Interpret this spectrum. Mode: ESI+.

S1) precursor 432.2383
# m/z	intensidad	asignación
379.2522	9
215.1443	10
185.1298	9
175.1068	8
173.0976	8
161.0974	10
137.1404	9
135.0796	70	C9H11O+
133.1025	18
129.0568	9
121.1027	10
119.0854	100	C9H11+
107.0851	55	C8H11+
106.0729	8
Best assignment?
Ion formula C24H34NO6+; adduct and structure open. RT = 5.4 min

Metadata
Sample origin: Atta texana
Acquired on: maXis
Study design: A laboratory Atta texana fungus garden fed maple leaves was deconstructed into maple leaves, four fungus garden layers (A to D, top to bottom) and three trash locations (top, middle, bottom). Extracts were profiled by LC-MS/MS to map how molecules change as plant material passes through the garden.
Method: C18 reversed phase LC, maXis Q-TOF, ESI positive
Setting: fungus garden layer C
Extract: dichloromethane-methanol (2:1)
Material: fungus garden
Project: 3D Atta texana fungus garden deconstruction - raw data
